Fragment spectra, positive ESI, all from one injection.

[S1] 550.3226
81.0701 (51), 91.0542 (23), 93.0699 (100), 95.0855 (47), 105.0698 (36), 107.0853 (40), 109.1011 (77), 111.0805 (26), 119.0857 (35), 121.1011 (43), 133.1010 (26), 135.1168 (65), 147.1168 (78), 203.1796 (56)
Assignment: Likely formula C26H44O11 ([M+NH4]+, ion C26H48NO11+). Class: Prenol lipids. RT 187 s.
Fragment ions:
81.0701: C6H9+
91.0542: C7H7+
93.0699: C7H9+
95.0855: C7H11+
105.0698: C8H9+
107.0853: C8H11+
109.1011: C8H13+
111.0805: C7H11O+
119.0857: C9H11+
121.1011: C9H13+
133.1010: C10H13+
135.1168: C10H15+
147.1168: C11H15+
203.1796: C15H23+

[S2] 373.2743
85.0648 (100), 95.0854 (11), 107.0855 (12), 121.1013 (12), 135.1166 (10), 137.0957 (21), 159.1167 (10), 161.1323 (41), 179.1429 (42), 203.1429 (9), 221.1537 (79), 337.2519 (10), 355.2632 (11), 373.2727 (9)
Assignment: Ion formula C24H37O3+; adduct and structure open. Class: Steroids and steroid derivatives. RT 190 s.
Fragment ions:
85.0648: C5H9O+
95.0854: C7H11+
107.0855: C8H11+
121.1013: C9H13+
135.1166: C10H15+
137.0957: C9H13O+
159.1167: C12H15+
161.1323: C12H17+
179.1429: C12H19O+ (C12H18O2 lost)
203.1429: C14H19O+ (C10H18O2 lost)
221.1537: C14H21O2+ (C10H16O lost)
337.2519: C24H33O+ (2 H2O lost)
355.2632: C24H35O2+ (H2O lost)
373.2727: precursor

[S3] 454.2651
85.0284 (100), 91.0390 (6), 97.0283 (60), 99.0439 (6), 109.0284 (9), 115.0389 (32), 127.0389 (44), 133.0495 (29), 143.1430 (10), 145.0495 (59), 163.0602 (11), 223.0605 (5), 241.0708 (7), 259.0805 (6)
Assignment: Likely formula C20H36O10 ([M+NH4]+, ion C20H40NO10+). RT 191 s.
Fragment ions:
85.0284: C4H5O2+
91.0390: C3H7O3+
97.0283: C5H5O2+
99.0439: C5H7O2+
109.0284: C6H5O2+
115.0389: C5H7O3+
127.0389: C6H7O3+
133.0495: C5H9O4+
143.1430: C9H19O+
145.0495: C6H9O4+
163.0602: C6H11O5+
223.0605: C11H11O5+
241.0708: C11H13O6+

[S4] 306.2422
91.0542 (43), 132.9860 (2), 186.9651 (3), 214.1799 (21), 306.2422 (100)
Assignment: Ion formula C19H32NO2+; adduct and structure open. RT 198 s.
Fragment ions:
91.0542: C7H7+
214.1799: C12H24NO2+ (C7H8 lost)
306.2422: precursor

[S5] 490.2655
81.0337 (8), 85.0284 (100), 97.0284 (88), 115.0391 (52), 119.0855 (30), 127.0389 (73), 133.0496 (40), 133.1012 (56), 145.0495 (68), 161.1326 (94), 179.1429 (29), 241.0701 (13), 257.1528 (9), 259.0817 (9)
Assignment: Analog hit: Phenylethyl primeveroside | OC1COC(OCC2OC(OCCc3ccccc3)C(O)C(O)C2O)C(O)C1O | [M+NH4]+ | delta +56.0626 | +C4H8. Likely C23H36O10, observed as [M+NH4]+. The formula is firmer than the structure. RT 200 s.
Fragment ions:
81.0337: C5H5O+
85.0284: C4H5O2+
97.0284: C5H5O2+
115.0391: C5H7O3+
119.0855: C9H11+
127.0389: C6H7O3+
133.0496: C5H9O4+
145.0495: C6H9O4+
161.1326: C12H17+
241.0701: C11H13O6+
257.1528: C17H21O2+
259.0817: C11H15O7+

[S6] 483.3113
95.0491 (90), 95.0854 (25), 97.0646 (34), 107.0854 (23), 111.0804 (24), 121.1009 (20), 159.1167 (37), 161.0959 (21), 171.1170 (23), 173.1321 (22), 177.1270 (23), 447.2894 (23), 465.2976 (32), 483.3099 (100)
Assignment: Level 3: related to the [M+H-2H2O]+ ion of Cucurbitacin D, CC(C)(O)C=CC(=O)C(C)(O)C1C(O)CC2(C)C3CC=C4C(CC(O)C(=O)C4(C)C)C3(C)C(=O)CC12C, with +H2 (+2.0157 Da). Ion formula C30H43O5+. Treat the relationship as a lead only. RT 202 s.
Fragment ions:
95.0491: C6H7O+
95.0854: C7H11+
97.0646: C6H9O+
107.0854: C8H11+
111.0804: C7H11O+
121.1009: C9H13+
159.1167: C12H15+
161.0959: C11H13O+
171.1170: C13H15+
173.1321: C13H17+
177.1270: C12H17O+
447.2894: C30H39O3+ (2 H2O lost)
465.2976: C30H41O4+ (H2O lost)
483.3099: precursor

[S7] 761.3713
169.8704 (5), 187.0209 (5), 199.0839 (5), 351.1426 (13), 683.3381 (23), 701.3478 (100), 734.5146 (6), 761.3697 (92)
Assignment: Likely formula C38H58O14 ([M+Na]+, ion C38H58NaO14+). Class: Steroids and steroid derivatives. RT 206 s.
Fragment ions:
187.0209: C5H8NaO6+
683.3381: C36H52NaO11+ (C2H6O3 lost)
701.3478: C36H54NaO12+ (C2H4O2 lost)
761.3697: precursor
Candidates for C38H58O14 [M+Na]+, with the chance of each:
CC(=O)OC(C)(C)C=CC(=O)C(C)(O)C1C(O)CC2(C)C3C(O)C=C4C(CC(OC5OC(CO)C(O)C(O)C5O)C(O)C4(C)C)C3(C)C(=O)CC12C (in silico) 0.10
not listed 0.90

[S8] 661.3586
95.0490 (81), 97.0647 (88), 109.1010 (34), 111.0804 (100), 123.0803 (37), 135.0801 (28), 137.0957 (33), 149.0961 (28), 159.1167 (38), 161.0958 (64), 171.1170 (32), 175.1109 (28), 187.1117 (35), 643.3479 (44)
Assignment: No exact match. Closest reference: Cucurbitacin D, CC(C)(O)C=CC(=O)C(C)(O)C1C(O)CC2(C)C3CC=C4C(CC(O)C(=O)C4(C)C)C3(C)C(=O)CC12C ([M+H-H2O]+ 499.3054), shifted by +162.0528 (+C6H10O5). Ion formula C36H53O11+. Reads as a hexose added (glycoside). The scaffold is a hypothesis. RT 206 s.
Fragment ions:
95.0490: C6H7O+
97.0647: C6H9O+
109.1010: C8H13+
111.0804: C7H11O+
123.0803: C8H11O+
135.0801: C9H11O+
137.0957: C9H13O+
149.0961: C10H13O+
159.1167: C12H15+
161.0958: C11H13O+
171.1170: C13H15+
175.1109: C12H15O+
187.1117: C13H15O+
643.3479: C36H51O10+ (H2O lost)

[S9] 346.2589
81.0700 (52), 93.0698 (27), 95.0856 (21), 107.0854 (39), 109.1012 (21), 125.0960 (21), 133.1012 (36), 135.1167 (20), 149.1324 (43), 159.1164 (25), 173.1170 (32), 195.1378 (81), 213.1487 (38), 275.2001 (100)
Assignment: Likely formula C18H32O5 ([M+NH4]+, ion C18H36NO5+). Class: Fatty Acyls. RT 214 s.
Fragment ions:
81.0700: C6H9+
93.0698: C7H9+
95.0856: C7H11+
107.0854: C8H11+
109.1012: C8H13+
125.0960: C8H13O+
133.1012: C10H13+
135.1167: C10H15+
149.1324: C11H17+ (C7H19NO5 lost)
159.1164: C12H15+ (C6H21NO5 lost)
173.1170: C9H17O3+ (C9H19NO2 lost)
213.1487: C12H21O3+ (C6H15NO2 lost)
275.2001: C18H27O2+ (H9NO3 lost)

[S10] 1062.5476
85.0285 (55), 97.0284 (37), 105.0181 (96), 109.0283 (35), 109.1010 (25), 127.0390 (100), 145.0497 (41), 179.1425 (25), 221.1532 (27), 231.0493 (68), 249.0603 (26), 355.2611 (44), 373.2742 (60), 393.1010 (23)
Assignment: Likely formula C51H80O22 ([M+NH4]+, ion C51H84NO22+). Class: Prenol lipids. RT 215 s.
Fragment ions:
85.0285: C4H5O2+
97.0284: C5H5O2+
105.0181: C3H5O4+
109.0283: C6H5O2+
109.1010: C8H13+
127.0390: C6H7O3+
145.0497: C6H9O4+
179.1425: C12H19O+
221.1532: C14H21O2+
231.0493: C9H11O7+
249.0603: C9H13O8+
355.2611: C24H35O2+
373.2742: C24H37O3+
393.1010: C15H21O12+

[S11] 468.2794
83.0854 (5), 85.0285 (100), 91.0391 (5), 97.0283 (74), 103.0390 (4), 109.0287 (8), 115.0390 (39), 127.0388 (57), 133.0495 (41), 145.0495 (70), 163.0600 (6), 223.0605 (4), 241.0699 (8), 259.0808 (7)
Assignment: Likely formula C21H38O10 ([M+NH4]+, ion C21H42NO10+). RT 217 s.
Fragment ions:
83.0854: C6H11+
85.0285: C4H5O2+
91.0391: C3H7O3+
97.0283: C5H5O2+
103.0390: C4H7O3+
109.0287: C6H5O2+
115.0390: C5H7O3+
127.0388: C6H7O3+
133.0495: C5H9O4+
145.0495: C6H9O4+
163.0600: C6H11O5+
223.0605: C11H11O5+
241.0699: C11H13O6+

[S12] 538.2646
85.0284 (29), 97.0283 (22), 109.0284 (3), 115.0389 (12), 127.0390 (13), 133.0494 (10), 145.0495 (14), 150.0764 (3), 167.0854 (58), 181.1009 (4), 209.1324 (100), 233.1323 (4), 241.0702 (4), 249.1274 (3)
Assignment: Likely formula C27H36O10 ([M+NH4]+, ion C27H40NO10+). RT 219 s.
Fragment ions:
85.0284: C4H5O2+
97.0283: C5H5O2+
115.0389: C5H7O3+
127.0390: C6H7O3+
133.0494: C5H9O4+
145.0495: C6H9O4+
167.0854: C13H11+
181.1009: C14H13+
209.1324: C16H17+
241.0702: C11H13O6+

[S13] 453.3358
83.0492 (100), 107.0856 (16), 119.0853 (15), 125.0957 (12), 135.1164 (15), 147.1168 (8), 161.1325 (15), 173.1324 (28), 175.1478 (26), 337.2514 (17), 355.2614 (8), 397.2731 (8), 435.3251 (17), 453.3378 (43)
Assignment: Ion formula C30H45O3+; adduct and structure open. RT 220 s.
Fragment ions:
83.0492: C5H7O+
107.0856: C8H11+
119.0853: C9H11+
125.0957: C8H13O+
135.1164: C10H15+
147.1168: C11H15+
161.1325: C12H17+
173.1324: C13H17+
175.1478: C13H19+
337.2514: C24H33O+ (C6H12O2 lost)
355.2614: C24H35O2+ (C6H10O lost)
397.2731: C26H37O3+ (C4H8 lost)
435.3251: C30H43O2+ (H2O lost)
453.3378: precursor

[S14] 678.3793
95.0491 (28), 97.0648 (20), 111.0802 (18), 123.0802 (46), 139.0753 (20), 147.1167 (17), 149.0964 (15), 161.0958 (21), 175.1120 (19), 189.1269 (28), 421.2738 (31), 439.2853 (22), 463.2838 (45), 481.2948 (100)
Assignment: Likely formula C36H52O11 ([M+NH4]+, ion C36H56NO11+). Class: Steroids and steroid derivatives. RT 221 s.
Fragment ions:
95.0491: C6H7O+
97.0648: C6H9O+
111.0802: C7H11O+
123.0802: C8H11O+
139.0753: C8H11O2+
147.1167: C11H15+
149.0964: C10H13O+
161.0958: C11H13O+
175.1120: C12H15O+
189.1269: C13H17O+
421.2738: C28H37O3+
439.2853: C28H39O4+
481.2948: C30H41O5+ (C6H15NO6 lost)

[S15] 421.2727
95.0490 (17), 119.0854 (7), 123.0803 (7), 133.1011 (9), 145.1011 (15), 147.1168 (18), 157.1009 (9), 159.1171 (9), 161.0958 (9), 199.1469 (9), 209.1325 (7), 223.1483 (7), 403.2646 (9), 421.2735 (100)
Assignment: Ion formula C28H37O3+; adduct and structure open. RT 223 s.
Fragment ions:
95.0490: C6H7O+
119.0854: C9H11+
123.0803: C8H11O+
133.1011: C10H13+
145.1011: C11H13+
147.1168: C11H15+
157.1009: C12H13+
159.1171: C12H15+
161.0958: C11H13O+
199.1469: C15H19+
209.1325: C16H17+
223.1483: C17H19+ (C11H18O3 lost)
403.2646: C28H35O2+ (H2O lost)
421.2735: precursor

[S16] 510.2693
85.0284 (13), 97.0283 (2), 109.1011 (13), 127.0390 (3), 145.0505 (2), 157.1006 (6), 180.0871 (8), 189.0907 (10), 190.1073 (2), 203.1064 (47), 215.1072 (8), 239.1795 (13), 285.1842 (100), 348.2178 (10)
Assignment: Likely formula C26H36O9 ([M+NH4]+, ion C26H40NO9+). Class: Prenol lipids. RT 227 s.
Fragment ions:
85.0284: C4H5O2+
109.1011: C8H13+
157.1006: C12H13+
180.0871: C6H14NO5+
189.0907: C12H13O2+
203.1064: C13H15O2+
215.1072: C14H15O2+
239.1795: C18H23+
285.1842: C19H25O2+
348.2178: C20H30NO4+ (C6H10O5 lost)
Candidates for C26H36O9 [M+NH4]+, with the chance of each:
CC(C(=O)O)c1ccc2c(c1)CCC1C(C)(C(=O)OC3OC(CO)C(O)C(O)C3O)CCCC21C (in silico) 0.19
not listed 0.81

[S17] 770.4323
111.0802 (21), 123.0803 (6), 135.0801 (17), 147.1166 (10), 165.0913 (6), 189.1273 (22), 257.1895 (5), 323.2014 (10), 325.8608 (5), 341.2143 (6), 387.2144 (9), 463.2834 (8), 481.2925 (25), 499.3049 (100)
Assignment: Likely formula C39H60O14 ([M+NH4]+, ion C39H64NO14+). Class: Steroids and steroid derivatives. RT 227 s.
Fragment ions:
111.0802: C7H11O+
123.0803: C8H11O+
135.0801: C9H11O+
147.1166: C11H15+
165.0913: C10H13O2+
189.1273: C13H17O+
257.1895: C18H25O+
323.2014: C22H27O2+
387.2144: C23H31O5+
499.3049: C30H43O6+

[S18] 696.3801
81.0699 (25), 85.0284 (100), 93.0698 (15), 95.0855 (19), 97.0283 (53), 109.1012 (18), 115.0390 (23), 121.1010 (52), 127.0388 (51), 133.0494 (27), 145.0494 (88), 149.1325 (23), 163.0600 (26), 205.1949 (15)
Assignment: Likely formula C32H54O15 ([M+NH4]+, ion C32H58NO15+). Class: Prenol lipids. RT 228 s.
Fragment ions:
81.0699: C6H9+
85.0284: C4H5O2+
93.0698: C7H9+
95.0855: C7H11+
97.0283: C5H5O2+
109.1012: C8H13+
115.0390: C5H7O3+
121.1010: C9H13+
127.0388: C6H7O3+
133.0494: C5H9O4+
145.0494: C6H9O4+
149.1325: C11H17+
163.0600: C6H11O5+
205.1949: C15H25+

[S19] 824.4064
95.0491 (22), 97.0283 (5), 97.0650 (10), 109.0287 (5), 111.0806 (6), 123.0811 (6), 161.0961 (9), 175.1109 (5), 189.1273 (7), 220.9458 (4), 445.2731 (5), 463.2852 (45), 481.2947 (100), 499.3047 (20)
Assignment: Likely formula C41H58O16 ([M+NH4]+, ion C41H62NO16+). Class: Steroids and steroid derivatives. RT 229 s.
Fragment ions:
95.0491: C6H7O+
97.0283: C5H5O2+
97.0650: C6H9O+
109.0287: C6H5O2+
111.0806: C7H11O+
123.0811: C8H11O+
161.0961: C11H13O+
175.1109: C12H15O+
189.1273: C13H17O+
445.2731: C30H37O3+
463.2852: C30H39O4+
481.2947: C30H41O5+
499.3047: C30H43O6+
Candidates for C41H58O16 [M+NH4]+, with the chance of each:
CC(=O)OC(C)(C)C=CC(=O)C(C)(O)C1C(O)CC2(C)C3CC=C4C(CC(OC5OC(COC(=O)CC(=O)O)C(O)C(O)C5O)C(=O)C4(C)C)C3(C)C(=O)CC12C (in silico) 0.21
not listed 0.79

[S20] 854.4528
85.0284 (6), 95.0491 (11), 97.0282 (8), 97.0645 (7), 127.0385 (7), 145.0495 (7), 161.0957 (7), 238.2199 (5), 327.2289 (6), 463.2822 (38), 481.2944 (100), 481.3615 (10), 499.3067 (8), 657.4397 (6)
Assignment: Likely formula C43H64O16 ([M+NH4]+, ion C43H68NO16+). Class: Steroids and steroid derivatives. RT 230 s.
Fragment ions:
85.0284: C4H5O2+
95.0491: C6H7O+
97.0282: C5H5O2+
97.0645: C6H9O+
127.0385: C6H7O3+
145.0495: C6H9O4+
161.0957: C11H13O+
463.2822: C30H39O4+
481.2944: C30H41O5+
499.3067: C30H43O6+

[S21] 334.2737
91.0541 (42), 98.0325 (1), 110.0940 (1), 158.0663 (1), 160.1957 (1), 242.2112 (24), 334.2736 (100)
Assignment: Ion formula C21H36NO2+; adduct and structure open. RT 232 s.
Fragment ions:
91.0541: C7H7+
242.2112: C14H28NO2+ (C7H8 lost)
334.2736: precursor
Candidates, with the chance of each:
benzyl-(2-decoxy-2-oxoethyl)-dimethylazanium, CCCCCCCCCCOC(=O)C[N+](C)(C)Cc1ccccc1 as [M]+ 0.39
benzyl N-tridecylcarbamate, CCCCCCCCCCCCCNC(=O)OCc1ccccc1 as [M+H]+ 0.11
benzyl-dimethyl-(3-nonoxy-3-oxopropyl)azanium, CCCCCCCCCOC(=O)CC[N+](C)(C)Cc1ccccc1 as [M]+ 0.08
not listed 0.42

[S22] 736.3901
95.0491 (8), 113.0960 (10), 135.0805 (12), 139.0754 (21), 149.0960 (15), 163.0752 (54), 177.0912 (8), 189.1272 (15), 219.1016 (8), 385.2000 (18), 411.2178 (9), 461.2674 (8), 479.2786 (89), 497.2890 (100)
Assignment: Likely formula C38H54O13 ([M+NH4]+, ion C38H58NO13+). Class: Steroids and steroid derivatives. RT 234 s.
Fragment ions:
95.0491: C6H7O+
113.0960: C7H13O+
135.0805: C9H11O+
139.0754: C8H11O2+
149.0960: C10H13O+
163.0752: C10H11O2+
177.0912: C11H13O2+
189.1272: C13H17O+
219.1016: C13H15O3+
385.2000: C23H29O5+
411.2178: C25H31O5+
479.2786: C30H39O5+
497.2890: C30H41O6+

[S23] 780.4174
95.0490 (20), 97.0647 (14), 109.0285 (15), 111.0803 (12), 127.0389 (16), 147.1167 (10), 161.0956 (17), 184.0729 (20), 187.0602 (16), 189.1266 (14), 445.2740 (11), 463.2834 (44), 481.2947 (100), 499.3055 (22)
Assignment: Likely formula C40H58O14 ([M+NH4]+, ion C40H62NO14+). Class: Steroids and steroid derivatives. RT 240 s.
Fragment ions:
95.0490: C6H7O+
97.0647: C6H9O+
109.0285: C6H5O2+
111.0803: C7H11O+
127.0389: C6H7O3+
147.1167: C11H15+
161.0956: C11H13O+
184.0729: C9H12O4+•
187.0602: C8H11O5+
189.1266: C13H17O+
463.2834: C30H39O4+
481.2947: C30H41O5+
499.3055: C30H43O6+
Candidates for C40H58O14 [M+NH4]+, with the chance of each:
CC(=O)OCC1OC(OC2CC3C(=CCC4C3(C)C(=O)CC3(C)C(C(C)(O)C(=O)C=CC(C)(C)OC(C)=O)C(O)CC43C)C(C)(C)C2=O)C(O)C(O)C1O (in silico) 0.19
not listed 0.81

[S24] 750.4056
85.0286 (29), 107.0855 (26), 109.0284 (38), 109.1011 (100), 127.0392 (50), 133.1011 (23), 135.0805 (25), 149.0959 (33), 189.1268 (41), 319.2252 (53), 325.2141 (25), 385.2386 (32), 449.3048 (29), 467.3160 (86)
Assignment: Likely formula C39H56O13 ([M+NH4]+, ion C39H60NO13+). Class: Steroids and steroid derivatives. RT 249 s.
Fragment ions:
85.0286: C4H5O2+
107.0855: C8H11+
109.0284: C6H5O2+
109.1011: C8H13+
127.0392: C6H7O3+
133.1011: C10H13+
135.0805: C9H11O+
149.0959: C10H13O+
189.1268: C13H17O+
319.2252: C20H31O3+
385.2386: C24H33O4+
449.3048: C30H41O3+
467.3160: C30H43O4+
Candidates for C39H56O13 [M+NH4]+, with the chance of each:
CC(C)=CC1CC(C)(O)C2C(CC3(C)C4CC=C5C(CC(OC6OC(COC(=O)CC(=O)O)C(O)C(O)C6O)C(=O)C5(C)C)C4(C)C(=O)CC23C)O1 (in silico) 0.19
not listed 0.81

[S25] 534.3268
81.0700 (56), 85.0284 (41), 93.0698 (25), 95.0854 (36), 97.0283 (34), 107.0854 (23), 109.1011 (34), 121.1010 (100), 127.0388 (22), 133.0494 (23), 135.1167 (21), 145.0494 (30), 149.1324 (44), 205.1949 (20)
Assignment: Likely formula C26H44O10 ([M+NH4]+, ion C26H48NO10+). Class: Prenol lipids. RT 253 s.
Fragment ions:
81.0700: C6H9+
85.0284: C4H5O2+
93.0698: C7H9+
95.0854: C7H11+
97.0283: C5H5O2+
107.0854: C8H11+
109.1011: C8H13+
121.1010: C9H13+
127.0388: C6H7O3+
133.0494: C5H9O4+
135.1167: C10H15+
145.0494: C6H9O4+
149.1324: C11H17+
205.1949: C15H25+
Candidates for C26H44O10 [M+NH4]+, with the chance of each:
CC1CCC(C(C)(C)OC2OC(COC3OCC(O)C(O)C3O)C(O)C(O)C2O)CC2=C1CCC2C 0.08
C=CC(C)(CCC=C(C)CCC=C(C)C)OC1OC(COC2OCC(O)C(O)C2O)C(O)C(O)C1O (in silico) 0.04
not listed 0.88

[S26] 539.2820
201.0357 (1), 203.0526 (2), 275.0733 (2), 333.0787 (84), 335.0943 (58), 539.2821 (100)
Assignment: Likely formula C26H44O10 ([M+Na]+, ion C26H44NaO10+). Class: Prenol lipids. RT 253 s.
Fragment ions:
333.0787: C11H18NaO10+
335.0943: C11H20NaO10+
539.2821: precursor
Candidates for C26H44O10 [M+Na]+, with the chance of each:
CC1CCC(C(C)(C)OC2OC(COC3OCC(O)C(O)C3O)C(O)C(O)C2O)CC2=C1CCC2C 0.18
C=CC(C)(CCC=C(C)CCC=C(C)C)OC1OC(COC2OCC(O)C(O)C2O)C(O)C(O)C1O (in silico) 0.17
not listed 0.65

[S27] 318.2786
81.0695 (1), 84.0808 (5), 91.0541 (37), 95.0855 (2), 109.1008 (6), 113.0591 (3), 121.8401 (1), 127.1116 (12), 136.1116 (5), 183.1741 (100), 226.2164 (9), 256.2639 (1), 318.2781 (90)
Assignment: Ion formula C21H36NO+; adduct and structure open. Class: Benzene and substituted derivatives. RT 270 s.
Fragment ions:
84.0808: C5H10N+
91.0541: C7H7+
109.1008: C8H13+
127.1116: C8H15O+ (C13H21N lost)
136.1116: C9H14N+ (C12H22O lost)
183.1741: C12H23O+ (C9H13N lost)
226.2164: C14H28NO+ (C7H8 lost)
318.2781: precursor

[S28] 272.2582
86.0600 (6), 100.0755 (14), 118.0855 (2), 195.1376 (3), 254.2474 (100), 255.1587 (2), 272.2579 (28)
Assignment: Likely formula C16H33NO2 ([M+H]+, ion C16H34NO2+). RT 273 s.
Fragment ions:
86.0600: C4H8NO+ (C12H26O lost)
100.0755: C5H10NO+ (C11H24O lost)
254.2474: C16H32NO+ (H2O lost)
272.2579: precursor
Candidates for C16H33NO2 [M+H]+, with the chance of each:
CCCCCCCCCCCCN1CCOC(O)C1 (in silico) 0.11
not listed 0.89

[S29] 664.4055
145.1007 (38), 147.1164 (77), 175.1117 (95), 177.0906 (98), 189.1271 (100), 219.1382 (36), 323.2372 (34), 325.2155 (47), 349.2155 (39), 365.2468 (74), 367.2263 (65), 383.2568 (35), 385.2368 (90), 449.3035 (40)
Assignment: Likely formula C36H54O10 ([M+NH4]+, ion C36H58NO10+). Class: Steroids and steroid derivatives. RT 275 s.
Fragment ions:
145.1007: C11H13+
147.1164: C11H15+
175.1117: C12H15O+
177.0906: C11H13O2+
189.1271: C13H17O+
219.1382: C14H19O2+
323.2372: C23H31O+
325.2155: C22H29O2+
349.2155: C24H29O2+
365.2468: C25H33O2+
367.2263: C24H31O3+
383.2568: C25H35O3+
385.2368: C24H33O4+

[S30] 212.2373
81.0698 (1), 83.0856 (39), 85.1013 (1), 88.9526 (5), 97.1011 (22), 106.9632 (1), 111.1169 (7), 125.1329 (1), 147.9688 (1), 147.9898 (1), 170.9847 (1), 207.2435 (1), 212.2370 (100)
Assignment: Ion formula C14H30N+; adduct and structure open. RT 284 s.
Fragment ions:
83.0856: C6H11+ (C8H19N lost)
97.1011: C7H13+ (C7H17N lost)
111.1169: C8H15+ (C6H15N lost)
212.2370: precursor

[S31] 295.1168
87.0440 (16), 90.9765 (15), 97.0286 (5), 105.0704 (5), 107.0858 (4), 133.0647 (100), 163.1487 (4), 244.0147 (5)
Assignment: Ion formula C15H19O6+; adduct and structure open. RT 290 s.
Fragment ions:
87.0440: C4H7O2+
97.0286: C5H5O2+ (C10H14O4 lost)
105.0704: C8H9+ (C7H10O6 lost)
107.0858: C8H11+ (C7H8O6 lost)
133.0647: C9H9O+ (C6H10O5 lost)
163.1487: C12H19+ (C3O6 lost)

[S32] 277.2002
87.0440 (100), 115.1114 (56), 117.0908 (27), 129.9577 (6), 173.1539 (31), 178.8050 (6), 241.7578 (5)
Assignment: Likely formula C14H28O5 ([M+H]+, ion C14H29O5+). RT 293 s.
Fragment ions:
87.0440: C4H7O2+ (C10H22O3 lost)
115.1114: C7H15O+ (C7H14O4 lost)
117.0908: C6H13O2+ (C8H16O3 lost)
173.1539: C10H21O2+ (C4H8O3 lost)

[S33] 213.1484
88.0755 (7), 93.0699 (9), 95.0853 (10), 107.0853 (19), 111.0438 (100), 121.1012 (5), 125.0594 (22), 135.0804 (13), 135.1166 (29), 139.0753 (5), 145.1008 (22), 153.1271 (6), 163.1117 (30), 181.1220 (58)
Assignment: Ion formula C12H21O3+; adduct and structure open. RT 295 s.
Fragment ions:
93.0699: C7H9+ (C5H12O3 lost)
95.0853: C7H11+ (C5H10O3 lost)
107.0853: C8H11+ (C4H10O3 lost)
111.0438: C6H7O2+ (C6H14O lost)
121.1012: C9H13+ (C3H8O3 lost)
125.0594: C7H9O2+ (C5H12O lost)
135.0804: C9H11O+ (C3H10O2 lost)
135.1166: C10H15+ (C2H6O3 lost)
139.0753: C8H11O2+ (C4H10O lost)
145.1008: C11H13+ (CH8O3 lost)
153.1271: C10H17O+ (C2H4O2 lost)
163.1117: C11H15O+ (CH6O2 lost)
181.1220: C11H17O2+ (CH4O lost)

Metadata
Organism or sample type: Cucumis melo and Bacillus subtilis
Mass spectrometer: Q Exactive
Preparation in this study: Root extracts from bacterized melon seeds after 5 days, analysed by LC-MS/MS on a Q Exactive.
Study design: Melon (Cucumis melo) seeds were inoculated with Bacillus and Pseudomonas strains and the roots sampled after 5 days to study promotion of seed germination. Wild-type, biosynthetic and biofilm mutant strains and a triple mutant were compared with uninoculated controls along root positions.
Run details: setting: root position: inicio; time: 5 days; material: seed root
Study: Bacterized roots 3
